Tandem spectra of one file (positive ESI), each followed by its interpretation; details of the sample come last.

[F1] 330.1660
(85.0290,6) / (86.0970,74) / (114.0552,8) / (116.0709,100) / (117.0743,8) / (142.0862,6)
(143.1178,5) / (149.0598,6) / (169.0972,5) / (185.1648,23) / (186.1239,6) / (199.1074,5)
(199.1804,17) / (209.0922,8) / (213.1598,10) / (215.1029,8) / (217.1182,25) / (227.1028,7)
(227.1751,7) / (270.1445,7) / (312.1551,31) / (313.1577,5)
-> Likely formula C14H23N3O6 ([M+H]+, ion C14H24N3O6+). Retention time: 51 s.
Chance of each structure for C14H23N3O6 [M+H]+: CC(=O)NC(C)C(=O)NC(C(=O)N1CCCC1C(=O)O)C(C)O (in silico) 13% | not listed 87%
Peaks: 85.0290 C4H5O2+ | 86.0970 C5H12N+ | 114.0552 C5H8NO2+ | 116.0709 C5H10NO2+ | 142.0862 C7H12NO2+ | 143.1178 C7H15N2O+ | 149.0598 C9H9O2+ | 169.0972 C8H13N2O2+ | 185.1648 C10H21N2O+ | 186.1239 C8H16N3O2+ | 199.1074 C9H15N2O3+ | 199.1804 C11H23N2O+ | 209.0922 C10H13N2O3+ | 213.1598 C11H21N2O2+ | 215.1029 C9H15N2O4+ | 217.1182 C9H17N2O4+ | 227.1028 C10H15N2O4+ | 227.1751 C12H23N2O2+ | 270.1445 C12H20N3O4+ | 312.1551 C14H22N3O5+

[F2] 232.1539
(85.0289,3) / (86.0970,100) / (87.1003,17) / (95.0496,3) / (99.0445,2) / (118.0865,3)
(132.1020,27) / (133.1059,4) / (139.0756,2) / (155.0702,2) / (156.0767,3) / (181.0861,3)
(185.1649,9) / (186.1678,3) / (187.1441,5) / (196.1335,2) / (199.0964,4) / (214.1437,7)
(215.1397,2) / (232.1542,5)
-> The ion is C11H22NO4+. Likely class: Carboxylic acids and derivatives. Retention time: 51 s.
Peaks: 86.0970 C5H12N+ | 132.1020 C6H14NO2+ | 214.1437 C11H20NO3+ | 232.1542 C11H22NO4+ (precursor)

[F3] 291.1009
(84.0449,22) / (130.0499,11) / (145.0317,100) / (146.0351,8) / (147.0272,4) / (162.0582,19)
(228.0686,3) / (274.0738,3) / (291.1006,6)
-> The ion is C11H19N2O5S+. Likely class: Carboxylic acids and derivatives. Retention time: 51 s.
Peaks: 84.0449 C4H6NO+ | 130.0499 C5H8NO3+ | 145.0317 C6H9O2S+ | 162.0582 C6H12NO2S+ | 291.1006 C11H19N2O5S+ (precursor)

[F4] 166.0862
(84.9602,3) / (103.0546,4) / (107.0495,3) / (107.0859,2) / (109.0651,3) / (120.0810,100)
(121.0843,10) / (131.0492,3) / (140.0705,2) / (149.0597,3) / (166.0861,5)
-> The ion is C9H12NO2+. Likely class: Carboxylic acids and derivatives. Retention time: 51 s.
Peaks: 120.0810 C8H10N+ | 166.0861 C9H12NO2+ (precursor)

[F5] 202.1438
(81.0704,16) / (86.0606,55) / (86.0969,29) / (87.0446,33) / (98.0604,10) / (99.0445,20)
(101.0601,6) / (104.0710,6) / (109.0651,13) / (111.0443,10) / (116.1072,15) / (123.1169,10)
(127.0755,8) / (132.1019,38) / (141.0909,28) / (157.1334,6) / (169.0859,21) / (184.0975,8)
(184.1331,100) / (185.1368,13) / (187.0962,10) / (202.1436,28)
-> Likely formula C10H19NO3 ([M+H]+, ion C10H20NO3+). Retention time: 52 s.
Peaks: 81.0704 C6H9+ | 86.0606 C4H8NO+ | 86.0969 C5H12N+ | 87.0446 C4H7O2+ | 98.0604 C5H8NO+ | 99.0445 C5H7O2+ | 101.0601 C5H9O2+ | 104.0710 C4H10NO2+ | 109.0651 C7H9O+ | 111.0443 C6H7O2+ | 116.1072 C6H14NO+ | 123.1169 C9H15+ | 127.0755 C7H11O2+ | 132.1019 C6H14NO2+ | 141.0909 C8H13O2+ | 184.1331 C10H18NO2+ | 202.1436 C10H20NO3+ (precursor)

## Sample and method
Listed for the study as a whole: Homo sapiens, environmental samples
Instrument: Orbitrap (Q-Exactive)
Preparation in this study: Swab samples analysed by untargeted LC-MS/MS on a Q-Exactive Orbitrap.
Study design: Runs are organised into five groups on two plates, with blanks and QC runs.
Material: swab
